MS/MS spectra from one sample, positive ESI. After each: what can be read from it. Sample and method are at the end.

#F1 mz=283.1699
>50%:
107.0495 [C7H7O+ (loss of C12H16O)]
5-20%:
108.0531 133.0655 [C9H9O+ (loss of C10H14O)] 147.0815 [C10H11O+ (loss of C9H12O)]
<5%:
77.0393 79.0544 105.0708 107.0843 119.0871 121.0660 [C8H9O+ (loss of C11H14O)] 135.0821 137.0971 145.1014 148.0854 149.0948 189.1286 211.0753 281.1753
Interpretation: The ion is C19H23O2+. Estimated probability 1.00. Eluted at 286 s.
Structure candidates for C19H24O3 [M+H-H2O]+, most likely first: Centrolobol, Oc1ccc(CCCCC(O)CCc2ccc(O)cc2)cc1: 0.10; not listed: 0.90

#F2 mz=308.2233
>50%:
290.2132 [C18H28NO2+ (loss of H2O)] 308.2234 [precursor]
5-20%:
122.0610 [C7H8NO+ (loss of C11H22O2)] 136.0766 [C8H10NO+ (loss of C10H20O2)] 179.1311 192.1394 [C12H18NO+ (loss of C6H12O2)] 262.2179 [C17H28NO+ (loss of CH2O2)] 291.2161
<5%:
123.0689 137.0828 149.0932 150.0914 178.1235 180.1363 206.1546 263.2219 272.2033 292.2196
Interpretation: C18H30NO3+; most likely C18H29NO3 as [M+H]+. No structure assigned. Estimated probability 1.00. Eluted at 287 s.

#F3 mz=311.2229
>50%:
107.0857 [C8H11+] 123.0807 [C8H11O+ (loss of C10H20O3)] 125.0976 [C8H13O+ (loss of C10H18O3)] 127.1120 [C8H15O+ (loss of C10H16O3)] 149.0962 [C10H13O+ (loss of C8H18O3)] 175.1485 [C13H19+ (loss of C5H12O4)] 189.1283 209.1184 [C12H17O3+ (loss of C6H14O)] 291.2146 309.2268
20-50%:
105.0705 [C8H9+] 109.1021 [C8H13+] 119.0857 [C9H11+ (loss of C9H20O4)] 121.1010 [C9H13+ (loss of C9H18O4)] 125.0600 [C7H9O2+ (loss of C11H22O2)] 133.1024 [C10H13+ (loss of C8H18O4)] 147.1172 [C11H15+ (loss of C7H16O4)] 309.1680
Interpretation: The ion is C18H31O4+. Estimated probability 0.97. Eluted at 289 s.

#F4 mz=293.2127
>50%:
91.0539 [C7H7+] 93.0704 [C7H9+] 95.0863 [C7H11+ (loss of C11H18O3)] 97.1020 [C7H13+ (loss of C11H16O3)] 105.0708 [C8H9+ (loss of C10H20O3)] 107.0509 [C7H7O+ (loss of C11H22O2)] 107.0858 [C8H11+ (loss of C10H18O3)] 119.0867 [C9H11+ (loss of C9H18O3)] 125.0979 [C8H13O+ (loss of C10H16O2)] 133.1021 [C10H13+ (loss of C8H16O3)] 145.1022 [C11H13+ (loss of C7H16O3)] 149.0966 [C10H13O+ (loss of C8H16O2)] 163.1137 [C11H15O+ (loss of C7H14O2)]
20-50%:
81.0712 [C6H9+] 83.0855 [C6H11+] 109.1009 [C8H13+ (loss of C10H16O3)] 151.1117 [C10H15O+ (loss of C8H14O2)] 291.1963
Interpretation: The ion is C18H29O3+. Estimated probability 1.00. Eluted at 304 s.

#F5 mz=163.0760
>50%:
105.0344 [C7H5O+ (loss of C3H6O)]
20-50%:
77.0402 [C6H5+ (loss of C4H6O2)]
5-20%:
95.0500 [C6H7O+ (loss of C4H4O)] 106.0386
<5%:
91.0562 163.0745
Interpretation: The ion is C10H11O2+. Estimated probability 1.00. Eluted at 308 s.
Structure candidates, most likely first: Allyl benzoate, C=CCOC(=O)c1ccccc1 as [M+H]+: 0.20; Benzoylacetone, CC(=O)CC(=O)c1ccccc1 as [M+H]+: 0.11; 3-hydroxypropyl benzoate, O=C(OCCCO)c1ccccc1 as [M+H-H2O]+: 0.06; not listed: 0.63

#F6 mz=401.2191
>50%:
125.0967 [C8H13O+] 171.1028 [C9H15O3+]
20-50%:
83.0872 [C6H11+] 97.1019 [C7H13+] 107.0856 [C8H11+] 109.1030 [C8H13+] 111.0805 [C7H11O+] 121.1030 [C9H13+] 133.1015 [C10H13+] 151.0385 [C8H7O3+] 151.0741 153.0917 [C9H13O2+] 157.0869 [C8H13O3+] 167.1069 [C10H15O2+] 189.1133 [C9H17O4+] 213.1134 [C11H17O4+ (loss of C9H16O4)] 227.1284 [C12H19O4+ (loss of C8H14O4)] 401.2204 [precursor]
Interpretation: The ion is C20H33O8+. Estimated probability 0.96. Eluted at 311 s.

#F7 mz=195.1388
>50%:
79.0544 [C6H7+ (loss of C6H12O2)] 81.0704 [C6H9+ (loss of C6H10O2)] 91.0548 [C7H7+ (loss of C5H12O2)]
20-50%:
67.0553 [C5H7+ (loss of C7H12O2)] 93.0704 [C7H9+ (loss of C5H10O2)] 95.0856 [C7H11+ (loss of C5H8O2)] 105.0704 [C8H9+ (loss of C4H10O2)] 107.0853 [C8H11+ (loss of C4H8O2)] 117.0712 [C9H9+ (loss of C3H10O2)] 131.0862 [C10H11+ (loss of C2H8O2)] 133.1013 [C10H13+ (loss of C2H6O2)]
5-20%:
77.0396 [C6H5+ (loss of C6H14O2)] 95.0487 [C6H7O+ (loss of C6H12O)] 97.0655 [C6H9O+ (loss of C6H10O)] 105.0465 107.0504 [C7H7O+ (loss of C5H12O)] 110.9751 129.0712 [C10H9+ (loss of C2H10O2)]
Interpretation: The ion is C12H19O2+. Estimated probability 1.00. Eluted at 315 s.

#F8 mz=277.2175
>50%:
79.0547 [C6H7+ (loss of C12H22O2)] 91.0549 [C7H7+ (loss of C11H22O2)] 93.0699 [C7H9+ (loss of C11H20O2)] 95.0869 [C7H11+ (loss of C11H18O2)] 105.0706 [C8H9+ (loss of C10H20O2)] 107.0859 [C8H11+ (loss of C10H18O2)] 133.1022 [C10H13+ (loss of C8H16O2)] 277.2175 [precursor]
20-50%:
81.0706 [C6H9+ (loss of C12H20O2)] 95.0504 [C6H7O+ (loss of C12H22O)] 109.1020 [C8H13+ (loss of C10H16O2)] 119.0866 [C9H11+ (loss of C9H18O2)] 121.1013 [C9H13+ (loss of C9H16O2)] 131.0860 [C10H11+ (loss of C8H18O2)] 147.1180 [C11H15+ (loss of C7H14O2)] 151.1133 [C10H15O+ (loss of C8H14O)] 161.1321 [C12H17+ (loss of C6H12O2)] 163.1122 [C11H15O+ (loss of C7H14O)]
Interpretation: The ion is C18H29O2+. Estimated probability 1.00. Eluted at 316 s.

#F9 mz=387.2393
>50%:
97.1028 [C7H13+] 125.0965 [C8H13O+] 171.1023 [C9H15O3+]
20-50%:
79.0550 [C6H7+] 107.0866 [C8H11+] 109.1013 [C8H13+] 153.0915 [C9H13O2+] 227.0610 245.0710 263.0826 301.0989 369.1986
5-20%:
81.0710 [C6H9+] 83.0868 [C6H11+] 119.0857 [C9H11+] 139.1125 [C9H15O+] 151.1118 [C10H15O+] 155.1066 [C9H15O2+]
Interpretation: The ion is C20H35O7+. Estimated probability 0.94. Eluted at 317 s.

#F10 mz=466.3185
>50%:
319.2436 [C24H31+ (loss of C2H13NO6)] 337.2545 [C24H33O+ (loss of C2H11NO5)] 412.2868 [C26H38NO3+ (loss of 3 H2O)]
20-50%:
158.0821 [C7H12NO3+] 199.1489 [C15H19+] 209.1333 [C16H17+] 213.1652 [C16H21+] 227.1445 [C16H19O+] 338.2581 413.2914 463.2695
5-20%:
159.1174 [C12H15+] 185.1331 [C14H17+] 225.1650 [C17H21+] 227.1799 [C17H23+] 320.2490 351.1802 464.2712
Interpretation: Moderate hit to glycocholic acid, CC(CCC(=O)NCC(=O)O)C1CCC2C3C(O)CC4CC(O)CCC4(C)C3CC(O)C12C; C26H43NO6 as [M+H]+. The formula is firmer than the structure. (Steroids and steroid derivatives). Eluted at 319 s.

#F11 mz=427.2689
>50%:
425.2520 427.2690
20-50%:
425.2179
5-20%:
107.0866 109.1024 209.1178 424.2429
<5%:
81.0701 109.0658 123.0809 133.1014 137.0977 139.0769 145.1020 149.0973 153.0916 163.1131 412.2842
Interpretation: Unassigned. Eluted at 320 s.

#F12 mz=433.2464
>50%:
125.0971 [C8H13O+] 227.1292 [C12H19O4+]
20-50%:
97.1021 [C7H13+] 171.1026 [C9H15O3+] 189.1134 [C9H17O4+] 245.1396 [C12H21O5+ (loss of C9H16O4)]
5-20%:
83.0864 [C6H11+] 107.0858 [C8H11+] 135.0808 [C9H11O+] 153.0917 [C9H13O2+] 172.1062 228.1337 246.1443 397.2241 [C21H33O7+ (loss of 2 H2O)] 415.2352 [C21H35O8+ (loss of H2O)] 431.2400
<5%:
126.1001 143.1075 [C8H15O2+]
Interpretation: Ion formula probably C21H37O9+. Eluted at 328 s.

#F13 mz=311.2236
>50%:
95.0863 [C7H11+] 105.0705 [C8H9+] 107.0861 [C8H11+] 109.1025 [C8H13+] 125.0974 [C8H13O+ (loss of C10H18O3)] 133.1021 [C10H13+ (loss of C8H18O4)] 139.1127 [C9H15O+ (loss of C9H16O3)] 149.0961 [C10H13O+ (loss of C8H18O3)] 293.2123 [C18H29O3+ (loss of H2O)]
20-50%:
81.0708 [C6H9+] 93.0702 [C7H9+] 95.0501 [C6H7O+] 119.0859 [C9H11+ (loss of C9H20O4)] 121.1013 [C9H13+ (loss of C9H18O4)] 137.0971 [C9H13O+ (loss of C9H18O3)] 163.1118 [C11H15O+ (loss of C7H16O3)] 193.1242 [C12H17O2+ (loss of C6H14O2)] 275.2016 [C18H27O2+ (loss of 2 H2O)]
Interpretation: The ion is C18H31O4+. Likely class: Fatty Acyls. Estimated probability 1.00. Eluted at 330 s.

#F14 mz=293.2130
>50%:
293.2131 [precursor]
20-50%:
151.1128 [C10H15O+ (loss of C8H14O2)]
5-20%:
81.0711 [C6H9+] 91.0563 [C7H7+] 93.0698 [C7H9+] 95.0500 [C6H7O+ (loss of C12H22O2)] 95.0849 [C7H11+ (loss of C11H18O3)] 105.0709 [C8H9+ (loss of C10H20O3)] 107.0490 [C7H7O+ (loss of C11H22O2)] 107.0865 [C8H11+ (loss of C10H18O3)] 119.0863 [C9H11+ (loss of C9H18O3)] 121.0656 [C8H9O+ (loss of C10H20O2)] 121.1030 [C9H13+ (loss of C9H16O3)] 133.1022 [C10H13+ (loss of C8H16O3)] 137.0962 [C9H13O+ (loss of C9H16O2)] 145.1016 [C11H13+ (loss of C7H16O3)] 149.0970 [C10H13O+ (loss of C8H16O2)] 163.1116 [C11H15O+ (loss of C7H14O2)]
Interpretation: The ion is C18H29O3+. Estimated probability 0.99. May be an in-source fragment of F13. Eluted at 332 s.

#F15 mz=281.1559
>50%:
211.0764 [C14H11O2+ (loss of C5H10)]
20-50%:
107.0500 [C7H7O+ (loss of C12H14O)] 133.0655 [C9H9O+ (loss of C10H12O)] 199.0760 [C13H11O2+ (loss of C6H10)]
5-20%:
105.0332 [C7H5O+ (loss of C12H16O)] 105.0707 [C8H9+ (loss of C11H12O2)] 115.0550 [C9H7+ (loss of C10H14O2)] 117.0710 [C9H9+ (loss of C10H12O2)] 123.0448 [C7H7O2+ (loss of C12H14)] 129.0708 [C10H9+ (loss of C9H12O2)] 131.0853 [C10H11+ (loss of C9H10O2)] 145.0673 [C10H9O+ (loss of C9H12O)] 147.0822 [C10H11O+ (loss of C9H10O)] 183.0826 [C13H11O+ (loss of C6H10O)] 197.0606 [C13H9O2+ (loss of C6H12)] 212.0799 213.0925 [C14H13O2+ (loss of C5H8)] 225.0934 [C15H13O2+ (loss of C4H8)]
Interpretation: C19H21O2+; most likely C19H20O2 as [M+H]+. No structure assigned. Estimated probability 0.93. Eluted at 341 s.
Structure candidates, most likely first: Oc1ccc2cc1Oc1ccc(cc1)CCCC=CCC2 as [M+H]+: 0.45; Acerogenin B, Oc1ccc2cc1Oc1ccc(cc1)CCCCC(O)CC2 as [M+H-H2O]+: 0.03; not listed: 0.52

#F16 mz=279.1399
>50%:
131.0498 [C9H7O+ (loss of C10H12O)] 132.0575
20-50%:
103.0551 [C8H7+ (loss of C11H12O2)] 237.0918 [C16H13O2+ (loss of C3H6)]
5-20%:
91.0548 [C7H7+ (loss of C12H12O2)] 93.0708 [C7H9+ (loss of C12H10O2)] 105.0706 [C8H9+ (loss of C11H10O2)] 107.0494 [C7H7O+ (loss of C12H12O)] 107.0864 [C8H11+ (loss of C11H8O2)] 117.0717 [C9H9+ (loss of C10H10O2)] 129.0702 [C10H9+ (loss of C9H10O2)] 133.0629 145.0658 [C10H9O+ (loss of C9H10O)] 157.0637 199.0760 [C13H11O2+ (loss of C6H8)] 211.0771 [C14H11O2+ (loss of C5H8)] 225.0914 [C15H13O2+ (loss of C4H6)] 279.1429 [precursor]
Interpretation: The ion is C19H19O2+. Estimated probability 0.99. Eluted at 344 s.
Structure candidates, most likely first: Oc1ccc2cc1Oc1ccc(cc1)CCC=CC=CC2 as [M+H]+: 0.21; Oc1ccc2cc1Oc1ccc(cc1)CCC=CC(O)CC2 as [M+H-H2O]+: 0.03; not listed: 0.76

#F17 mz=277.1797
>50%:
277.1791 [precursor]
5-20%:
81.0712 [C6H9+ (loss of C11H16O3)] 91.0567 [C7H7+ (loss of C10H18O3)] 93.0705 [C7H9+ (loss of C10H16O3)] 95.0496 [C6H7O+ (loss of C11H18O2)] 95.0869 [C7H11+ (loss of C10H14O3)] 105.0706 [C8H9+ (loss of C9H16O3)] 107.0854 [C8H11+ (loss of C9H14O3)] 109.0658 [C7H9O+ (loss of C10H16O2)] 121.0629 121.1027 [C9H13+ (loss of C8H12O3)] 125.0611 [C7H9O2+ (loss of C10H16O)] 131.0860 [C10H11+ (loss of C7H14O3)] 133.1024 [C10H13+ (loss of C7H12O3)] 145.1034 [C11H13+ (loss of C6H12O3)] 147.1192 [C11H15+ (loss of C6H10O3)] 153.0230 159.1173 [C12H15+ (loss of C5H10O3)]
Interpretation: Formula only (level 4): ion C17H25O3+; adduct uncertain. Eluted at 356 s.

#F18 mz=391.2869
>50%:
145.1023 [C11H13+] 309.2599 [C23H33+ (loss of CH6O4)]
20-50%:
149.1338 [C11H17+] 199.1499 [C15H19+ (loss of C9H20O4)] 215.1816 [C16H23+ (loss of C8H16O4)] 337.2552 [C24H33O+ (loss of 3 H2O)] 355.2661 [C24H35O2+ (loss of 2 H2O)]
5-20%:
107.0866 [C8H11+] 147.1182 [C11H15+] 159.1188 [C12H15+] 161.1328 [C12H17+] 201.1652 [C15H21+ (loss of C9H18O4)] 213.1655 [C16H21+ (loss of C8H18O4)] 227.1811 [C17H23+ (loss of C7H16O4)] 245.1556 [C16H21O2+ (loss of C8H18O2)] 310.2632 319.2440 [C24H31+ (loss of H8O4)] 356.2692
Interpretation: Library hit: 12-Ketolithocholic acid; C24H38O4; [M+H]+; CC(CCC(=O)O)C1CCC2C3CCC4CC(O)CCC4(C)C3CC(=O)C12C. Compound class: Lipids and lipid-like molecules > Steroids and steroid derivatives. Eluted at 374 s.

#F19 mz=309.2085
>50%:
291.1993 [C18H27O3+ (loss of H2O)] 309.2070 [precursor]
20-50%:
95.0497 [C6H7O+] 95.0876 [C7H11+] 105.0705 [C8H9+] 107.0497 [C7H7O+] 107.0864 [C8H11+] 109.1023 [C8H13+] 151.1131 [C10H15O+ (loss of C8H14O3)] 165.0919 [C10H13O2+ (loss of C8H16O2)] 193.1237 [C12H17O2+ (loss of C6H12O2)] 292.2009
5-20%:
93.0707 [C7H9+] 121.1027 [C9H13+ (loss of C9H16O4)] 123.0452 [C7H7O2+ (loss of C11H22O2)] 149.0981 [C10H13O+ (loss of C8H16O3)] 245.0682 307.1885
Interpretation: Ion formula probably C18H29O4+. Estimated probability 0.88. Eluted at 380 s.

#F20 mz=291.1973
>50%:
151.1132 [C10H15O+ (loss of C8H12O2)]
20-50%:
95.0511 [C6H7O+ (loss of C12H20O2)]
5-20%:
79.0553 [C6H7+] 81.0350 [C5H5O+] 93.0696 [C7H9+ (loss of C11H18O3)] 95.0866 [C7H11+ (loss of C11H16O3)] 107.0497 [C7H7O+ (loss of C11H20O2)] 107.0874 [C8H11+ (loss of C10H16O3)] 109.1038 117.0707 [C9H9+ (loss of C9H18O3)] 131.0853 [C10H11+ (loss of C8H16O3)] 133.1017 [C10H13+ (loss of C8H14O3)] 137.0967 [C9H13O+ (loss of C9H14O2)] 147.1173 [C11H15+ (loss of C7H12O3)] 163.1120 [C11H15O+ (loss of C7H12O2)] 209.0504 227.0620 245.0707
Interpretation: The ion is C18H27O3+. Estimated probability 0.97. Eluted at 390 s.

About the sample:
Source: Homo sapiens
Instrument: maXis
Preparation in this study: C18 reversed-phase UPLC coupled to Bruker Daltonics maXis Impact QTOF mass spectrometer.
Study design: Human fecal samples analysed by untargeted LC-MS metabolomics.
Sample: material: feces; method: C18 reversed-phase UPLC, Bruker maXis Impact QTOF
Study: ONR - Human- QTOF
MassIVE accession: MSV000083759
